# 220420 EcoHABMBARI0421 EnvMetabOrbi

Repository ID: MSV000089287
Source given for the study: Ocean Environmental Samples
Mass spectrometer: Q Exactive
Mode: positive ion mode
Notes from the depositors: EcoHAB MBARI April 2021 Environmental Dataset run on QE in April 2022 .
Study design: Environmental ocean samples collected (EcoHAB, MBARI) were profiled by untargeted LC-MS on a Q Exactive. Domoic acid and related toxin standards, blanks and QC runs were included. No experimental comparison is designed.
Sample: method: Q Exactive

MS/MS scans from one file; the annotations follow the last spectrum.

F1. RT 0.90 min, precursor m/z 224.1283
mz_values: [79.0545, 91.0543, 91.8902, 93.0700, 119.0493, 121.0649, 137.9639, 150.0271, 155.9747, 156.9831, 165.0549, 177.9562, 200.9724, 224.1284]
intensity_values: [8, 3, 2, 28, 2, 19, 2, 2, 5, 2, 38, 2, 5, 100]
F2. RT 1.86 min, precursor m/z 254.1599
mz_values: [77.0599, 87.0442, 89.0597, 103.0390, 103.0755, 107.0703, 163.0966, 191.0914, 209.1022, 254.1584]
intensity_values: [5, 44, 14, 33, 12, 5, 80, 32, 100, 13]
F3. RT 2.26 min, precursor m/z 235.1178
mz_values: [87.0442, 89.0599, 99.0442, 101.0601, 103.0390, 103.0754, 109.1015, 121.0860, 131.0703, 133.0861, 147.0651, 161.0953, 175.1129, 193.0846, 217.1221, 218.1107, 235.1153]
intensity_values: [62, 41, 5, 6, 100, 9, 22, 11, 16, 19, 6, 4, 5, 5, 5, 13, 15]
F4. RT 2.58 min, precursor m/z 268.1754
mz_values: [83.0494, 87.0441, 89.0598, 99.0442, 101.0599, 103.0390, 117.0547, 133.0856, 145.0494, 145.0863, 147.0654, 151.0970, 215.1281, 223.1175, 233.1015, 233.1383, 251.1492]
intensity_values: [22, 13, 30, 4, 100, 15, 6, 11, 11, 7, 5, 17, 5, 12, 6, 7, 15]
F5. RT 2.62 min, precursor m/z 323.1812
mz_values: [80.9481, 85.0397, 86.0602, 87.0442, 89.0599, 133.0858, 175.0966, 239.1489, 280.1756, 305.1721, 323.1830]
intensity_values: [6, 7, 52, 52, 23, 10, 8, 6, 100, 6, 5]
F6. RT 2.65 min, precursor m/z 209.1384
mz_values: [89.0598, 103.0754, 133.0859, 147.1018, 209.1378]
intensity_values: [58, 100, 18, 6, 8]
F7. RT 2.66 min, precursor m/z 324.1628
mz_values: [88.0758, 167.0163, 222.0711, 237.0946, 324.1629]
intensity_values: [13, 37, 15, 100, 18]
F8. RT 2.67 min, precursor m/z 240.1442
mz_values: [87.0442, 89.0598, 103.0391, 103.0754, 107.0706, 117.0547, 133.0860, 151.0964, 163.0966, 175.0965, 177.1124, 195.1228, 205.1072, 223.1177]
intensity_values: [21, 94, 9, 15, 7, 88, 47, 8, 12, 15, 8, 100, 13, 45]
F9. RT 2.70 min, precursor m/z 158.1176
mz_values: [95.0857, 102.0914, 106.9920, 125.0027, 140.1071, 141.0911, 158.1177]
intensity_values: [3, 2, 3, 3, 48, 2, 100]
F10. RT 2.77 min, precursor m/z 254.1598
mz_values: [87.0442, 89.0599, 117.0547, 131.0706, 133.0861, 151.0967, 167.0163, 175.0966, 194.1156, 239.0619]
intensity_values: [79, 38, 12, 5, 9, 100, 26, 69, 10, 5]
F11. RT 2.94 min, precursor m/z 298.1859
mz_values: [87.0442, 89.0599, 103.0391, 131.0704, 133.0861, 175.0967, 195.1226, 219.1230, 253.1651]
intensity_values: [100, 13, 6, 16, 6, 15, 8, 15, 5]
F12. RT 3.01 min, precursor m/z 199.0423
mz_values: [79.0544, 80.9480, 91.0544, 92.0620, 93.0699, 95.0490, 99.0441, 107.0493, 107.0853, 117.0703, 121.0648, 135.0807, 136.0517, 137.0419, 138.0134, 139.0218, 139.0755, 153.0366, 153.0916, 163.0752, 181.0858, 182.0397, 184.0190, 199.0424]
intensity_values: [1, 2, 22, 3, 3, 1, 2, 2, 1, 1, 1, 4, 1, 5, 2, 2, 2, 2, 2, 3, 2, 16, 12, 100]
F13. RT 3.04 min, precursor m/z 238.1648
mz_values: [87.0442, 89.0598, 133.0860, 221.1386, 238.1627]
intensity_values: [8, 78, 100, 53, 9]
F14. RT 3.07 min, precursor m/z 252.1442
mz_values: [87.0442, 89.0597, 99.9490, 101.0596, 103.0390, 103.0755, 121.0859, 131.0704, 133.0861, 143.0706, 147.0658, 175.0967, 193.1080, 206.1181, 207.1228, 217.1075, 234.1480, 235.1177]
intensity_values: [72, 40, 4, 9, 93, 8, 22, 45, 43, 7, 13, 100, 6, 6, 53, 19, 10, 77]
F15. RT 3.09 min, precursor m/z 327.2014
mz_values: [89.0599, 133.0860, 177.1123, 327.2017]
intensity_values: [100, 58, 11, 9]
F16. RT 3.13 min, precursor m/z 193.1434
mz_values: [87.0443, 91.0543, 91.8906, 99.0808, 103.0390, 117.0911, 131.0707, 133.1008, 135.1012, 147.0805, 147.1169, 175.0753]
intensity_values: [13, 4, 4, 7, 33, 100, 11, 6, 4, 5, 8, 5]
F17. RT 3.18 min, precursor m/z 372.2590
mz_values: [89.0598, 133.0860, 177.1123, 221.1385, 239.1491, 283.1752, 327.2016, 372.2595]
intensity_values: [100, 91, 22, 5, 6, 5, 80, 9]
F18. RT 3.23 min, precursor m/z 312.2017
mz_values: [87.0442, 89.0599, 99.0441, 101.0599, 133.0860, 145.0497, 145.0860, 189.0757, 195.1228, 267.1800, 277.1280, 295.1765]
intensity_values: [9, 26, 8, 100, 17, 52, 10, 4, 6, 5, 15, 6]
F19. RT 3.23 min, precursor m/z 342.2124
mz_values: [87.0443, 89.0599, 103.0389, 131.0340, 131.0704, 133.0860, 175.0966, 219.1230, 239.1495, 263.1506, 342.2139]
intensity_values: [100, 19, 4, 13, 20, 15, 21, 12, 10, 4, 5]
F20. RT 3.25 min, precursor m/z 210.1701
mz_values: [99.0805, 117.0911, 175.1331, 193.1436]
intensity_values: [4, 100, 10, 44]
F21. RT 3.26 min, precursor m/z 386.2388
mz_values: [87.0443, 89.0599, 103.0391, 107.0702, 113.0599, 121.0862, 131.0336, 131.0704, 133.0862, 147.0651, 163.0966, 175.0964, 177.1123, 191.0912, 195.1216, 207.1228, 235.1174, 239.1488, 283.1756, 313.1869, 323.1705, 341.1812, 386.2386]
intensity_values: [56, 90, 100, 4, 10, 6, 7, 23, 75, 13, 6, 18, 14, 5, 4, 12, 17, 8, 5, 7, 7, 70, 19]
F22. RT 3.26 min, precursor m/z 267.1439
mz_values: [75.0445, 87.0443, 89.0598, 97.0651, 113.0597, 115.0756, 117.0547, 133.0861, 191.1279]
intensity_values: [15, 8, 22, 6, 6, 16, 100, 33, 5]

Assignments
F1 (224.1283): Composition C12H18NO3+; not identified further.
Peak formulas, by exact mass: 79.0545 C6H7+; 91.0543 C7H7+; 93.0700 C7H9+; 119.0493 C8H7O+; 121.0649 C8H9O+; 165.0549 C9H9O3+ (loss of C3H9N); 224.1284 precursor
F2 (254.1599): Composition C10H24NO6+; not identified further.
Peak formulas, by exact mass: 77.0599 C3H9O2+; 87.0442 C4H7O2+; 89.0597 C4H9O2+; 103.0390 C4H7O3+; 103.0755 C5H11O2+; 107.0703 C4H11O3+; 163.0966 C7H15O4+ (loss of C3H9NO2); 191.0914 C8H15O5+ (loss of C2H9NO); 209.1022 C8H17O6+ (loss of C2H7N); 254.1584 precursor
F3 (235.1178): Composition C10H19O6+; not identified further.
Peak formulas, by exact mass: 87.0442 C4H7O2+; 89.0599 C4H9O2+; 99.0442 C5H7O2+; 101.0601 C5H9O2+; 103.0390 C4H7O3+; 103.0754 C5H11O2+; 109.1015 C8H13+; 121.0860 C5H13O3+; 131.0703 C6H11O3+; 133.0861 C6H13O3+; 147.0651 C6H11O4+ (loss of C4H8O2); 235.1153 precursor
F4 (268.1754): Ion C11H26NO6+, likely [M+NH4]+ of C11H22O6; structure open.
Peak formulas, by exact mass: 83.0494 C5H7O+; 87.0441 C4H7O2+; 89.0598 C4H9O2+; 99.0442 C5H7O2+; 101.0599 C5H9O2+; 103.0390 C4H7O3+; 117.0547 C5H9O3+; 133.0856 C6H13O3+; 145.0494 C6H9O4+; 145.0863 C7H13O3+; 147.0654 C6H11O4+; 151.0970 C6H15O4+; 215.1281 C11H19O4+ (loss of 2 H2O + NH3); 223.1175 C9H19O6+ (loss of C2H7N); 233.1383 C11H21O5+ (loss of H2O + NH3); 251.1492 C11H23O6+ (loss of NH3)
F5 (323.1812): Level 4: C13H26N2O7 | [M+H]+.
Peak formulas, by exact mass: 85.0397 C3H5N2O+; 86.0602 C4H8NO+; 87.0442 C4H7O2+; 89.0599 C4H9O2+; 133.0858 C6H13O3+; 175.0966 C8H15O4+; 239.1489 C10H23O6+ (loss of C3H4N2O); 280.1756 C12H26NO6+ (loss of HNCO); 305.1721 C13H25N2O6+ (loss of H2O); 323.1830 precursor
F6 (209.1384): Composition C9H21O5+; not identified further.
Peak formulas, by exact mass: 89.0598 C4H9O2+; 103.0754 C5H11O2+; 133.0859 C6H13O3+ (loss of C3H8O2); 147.1018 C7H15O3+ (loss of C2H6O2); 209.1378 precursor
F7 (324.1628): Best ion formula, uncertain: C17H26NO3S+.
Peak formulas, by exact mass: 88.0758 C4H10NO+; 167.0163 C8H7O2S+; 222.0711 C12H14O2S+•; 237.0946 C13H17O2S+ (loss of C4H9NO); 324.1629 precursor
Possible structures for C17H25NO3S [M+H]+ (probability): CS(=O)c1ccc(C(=O)CCC(C)(C)N2CCOCC2)cc1 (in silico) 14%; none of these 86%
F8 (240.1442): Composition C9H22NO6+; not identified further.
Peak formulas, by exact mass: 87.0442 C4H7O2+; 89.0598 C4H9O2+; 103.0391 C4H7O3+; 103.0754 C5H11O2+; 107.0706 C4H11O3+; 117.0547 C5H9O3+; 133.0860 C6H13O3+; 151.0964 C6H15O4+ (loss of C3H7NO2); 163.0966 C7H15O4+ (loss of C2H7NO2); 175.0965 C8H15O4+ (loss of CH7NO2); 177.1124 C8H17O4+ (loss of CH5NO2); 195.1228 C8H19O5+ (loss of CH3NO); 205.1072 C9H17O5+ (loss of H2O + NH3); 223.1177 C9H19O6+ (loss of NH3)
F9 (158.1176): Ion C8H16NO2+, likely [M+H]+ of C8H15NO2; structure open.
Peak formulas, by exact mass: 95.0857 C7H11+ (loss of CH5NO2); 102.0914 C5H12NO+ (loss of C3H4O); 140.1071 C8H14NO+ (loss of H2O); 141.0911 C8H13O2+ (loss of NH3); 158.1177 precursor
F10 (254.1598): Ion C10H24NO6+, likely [M+NH4]+ of C10H20O6; structure open.
Peak formulas, by exact mass: 87.0442 C4H7O2+; 89.0599 C4H9O2+; 117.0547 C5H9O3+; 131.0706 C6H11O3+; 133.0861 C6H13O3+; 151.0967 C6H15O4+; 175.0966 C8H15O4+ (loss of C2H9NO2)
Possible structures for C10H20O6 [M+NH4]+ (probability): O=CCOCCOCCOCCOCCO 25%; OCCOCCOCCOCC1OCCO1 (in silico) 9%; none of these 66%
F11 (298.1859): Ion C12H28NO7+, likely [M+NH4]+ of C12H24O7; structure open.
Peak formulas, by exact mass: 87.0442 C4H7O2+; 89.0599 C4H9O2+; 103.0391 C4H7O3+; 131.0704 C6H11O3+; 133.0861 C6H13O3+; 195.1226 C8H19O5+; 219.1230 C10H19O5+ (loss of C2H9NO2); 253.1651 C11H25O6+ (loss of CH3NO)
Possible structures for C12H24O7 [M+NH4]+ (probability): O=CCOCCOCCOCCOCCOCCO 19%; 1,4,7,10,13,16-hexaoxacyclooctadecan-2-ol, OC1COCCOCCOCCOCCOCCO1 6%; none of these 75%
F12 (199.0423): Composition C9H11O3S+; not identified further.
Peak formulas, by exact mass: 79.0544 C6H7+; 91.0544 C7H7+; 92.0620 C7H8+•; 93.0699 C7H9+; 95.0490 C6H7O+; 99.0441 C5H7O2+ (loss of C4H4OS); 107.0493 C7H7O+ (loss of C2H4O2S); 107.0853 C8H11+ (loss of CO3S); 117.0703 C9H9+ (loss of H2O3S); 121.0648 C8H9O+ (loss of CH2O2S); 135.0807 C9H11O+ (loss of O2S); 137.0419 C8H9S+ (loss of CH2O3); 138.0134 C7H6OS+•; 139.0218 C7H7OS+ (loss of C2H4O2); 139.0755 C8H11O2+ (loss of COS); 153.0366 C8H9OS+ (loss of CH2O2); 182.0397 C9H10O2S+•; 184.0190 C8H8O3S+•; 199.0424 precursor
F13 (238.1648): Composition C10H24NO5+; not identified further. Class: Organooxygen compounds.
Peak formulas, by exact mass: 87.0442 C4H7O2+; 89.0598 C4H9O2+; 133.0860 C6H13O3+; 221.1386 C10H21O5+ (loss of NH3); 238.1627 precursor
F14 (252.1442): Ion C10H22NO6+, likely [M+NH4]+ of C10H18O6; structure open.
Peak formulas, by exact mass: 87.0442 C4H7O2+; 89.0597 C4H9O2+; 101.0596 C5H9O2+; 103.0390 C4H7O3+; 103.0755 C5H11O2+; 121.0859 C5H13O3+; 131.0704 C6H11O3+; 133.0861 C6H13O3+; 143.0706 C7H11O3+; 147.0658 C6H11O4+; 175.0967 C8H15O4+ (loss of C2H7NO2); 193.1080 C8H17O5+ (loss of C2H5NO); 207.1228 C9H19O5+ (loss of CH3NO); 217.1075 C10H17O5+ (loss of H2O + NH3); 235.1177 C10H19O6+ (loss of NH3)
Possible structures for C10H18O6 [M+NH4]+ (probability): O=C1COCCOCCOCCOCCO1 (in silico) 17%; OCCOC=COC=COCCOCCO 8%; none of these 75%
F15 (327.2014): Composition C14H31O8+; not identified further.
Peak formulas, by exact mass: 89.0599 C4H9O2+; 133.0860 C6H13O3+; 177.1123 C8H17O4+; 327.2017 precursor
F16 (193.1434): Ion C9H21O4+, likely [M+H]+ of C9H20O4; structure open.
Peak formulas, by exact mass: 87.0443 C4H7O2+; 91.0543 C7H7+; 99.0808 C6H11O+ (loss of C3H10O3); 103.0390 C4H7O3+ (loss of C5H14O); 117.0911 C6H13O2+ (loss of C3H8O2); 131.0707 C6H11O3+ (loss of C3H10O); 135.1012 C6H15O3+ (loss of C3H6O)
F17 (372.2590): Ion C16H38NO8+, likely [M+NH4]+ of C16H34O8; structure open.
Peak formulas, by exact mass: 89.0598 C4H9O2+; 133.0860 C6H13O3+; 177.1123 C8H17O4+; 239.1491 C10H23O6+; 283.1752 C12H27O7+ (loss of C4H11NO); 327.2016 C14H31O8+ (loss of C2H7N); 372.2595 precursor
Possible structures for C16H34O8 [M+NH4]+ (probability): CCOCCOCCOCCOCCOCCOCCOCCO 20%; none of these 80%
F18 (312.2017): Ion C13H30NO7+, likely [M+NH4]+ of C13H26O7; structure open.
Peak formulas, by exact mass: 87.0442 C4H7O2+; 89.0599 C4H9O2+; 99.0441 C5H7O2+; 101.0599 C5H9O2+; 133.0860 C6H13O3+; 145.0497 C6H9O4+; 145.0860 C7H13O3+; 195.1228 C8H19O5+; 267.1800 C12H27O6+ (loss of CH3NO)
Possible structures for C13H26O7 [M+NH4]+ (probability): CCOC(=O)CCOCCOCCOCCOCCO 48%; none of these 52%
F19 (342.2124): Ion C14H32NO8+, likely [M+NH4]+ of C14H28O8; structure open.
Peak formulas, by exact mass: 87.0443 C4H7O2+; 89.0599 C4H9O2+; 103.0389 C4H7O3+; 131.0340 C5H7O4+; 131.0704 C6H11O3+; 133.0860 C6H13O3+; 175.0966 C8H15O4+; 239.1495 C10H23O6+; 342.2139 precursor
Possible structures for C14H28O8 [M+NH4]+ (probability): formylmethyl hexaethylene glycol, O=CCOCCOCCOCCOCCOCCOCCO 20%; O=C(O)CCCOCCOCCOCCOCCOCCO (in silico) 4%; 1,4,7,10,13,16-hexaoxacycloicosane-18,19-diol, OC1COCCOCCOCCOCCOCCOCC1O 4%; none of these 72%
F20 (210.1701): Ion C9H24NO4+, likely [M+NH4]+ of C9H20O4; structure open.
Peak formulas, by exact mass: 99.0805 C6H11O+; 117.0911 C6H13O2+ (loss of C3H11NO2); 175.1331 C9H19O3+ (loss of H2O + NH3); 193.1436 C9H21O4+ (loss of NH3)
Possible structures for C9H20O4 [M+NH4]+ (probability): 1-[2-(2-hydroxypropoxy)propoxy]propan-2-ol, CC(O)COCC(C)OCC(C)O 12%; 3-[3-(3-hydroxypropoxy)propoxy]propan-1-ol, OCCCOCCCOCCCO 8%; none of these 80%
F21 (386.2388): Ion C16H36NO9+, likely [M+NH4]+ of C16H32O9; structure open.
Peak formulas, by exact mass: 87.0443 C4H7O2+; 89.0599 C4H9O2+; 103.0391 C4H7O3+; 107.0702 C4H11O3+; 113.0599 C6H9O2+; 121.0862 C5H13O3+; 131.0336 C5H7O4+; 131.0704 C6H11O3+; 133.0862 C6H13O3+; 147.0651 C6H11O4+; 163.0966 C7H15O4+; 175.0964 C8H15O4+; 177.1123 C8H17O4+; 191.0912 C8H15O5+; 207.1228 C9H19O5+; 239.1488 C10H23O6+; 283.1756 C12H27O7+; 313.1869 C13H29O8+ (loss of C3H7NO); 323.1705 C14H27O8+ (loss of C2H9NO); 341.1812 C14H29O9+ (loss of C2H7N); 386.2386 precursor
Possible structures for C16H32O9 [M+NH4]+ (probability): CCOC(=O)COCCOCCOCCOCCOCCOCCO 14%; none of these 86%
F22 (267.1439): Ion C11H23O7+, likely [M+H]+ of C11H22O7; structure open. Class: Carboxylic acids and derivatives.
Peak formulas, by exact mass: 75.0445 C3H7O2+; 87.0443 C4H7O2+; 89.0598 C4H9O2+; 97.0651 C6H9O+; 113.0597 C6H9O2+; 115.0756 C6H11O2+; 117.0547 C5H9O3+; 133.0861 C6H13O3+; 191.1279 C9H19O4+ (loss of C2H4O3)
Possible structures for C11H22O7 [M+H]+ (probability): COC(=O)COCCOCCOCCOCCO 37%; none of these 63%
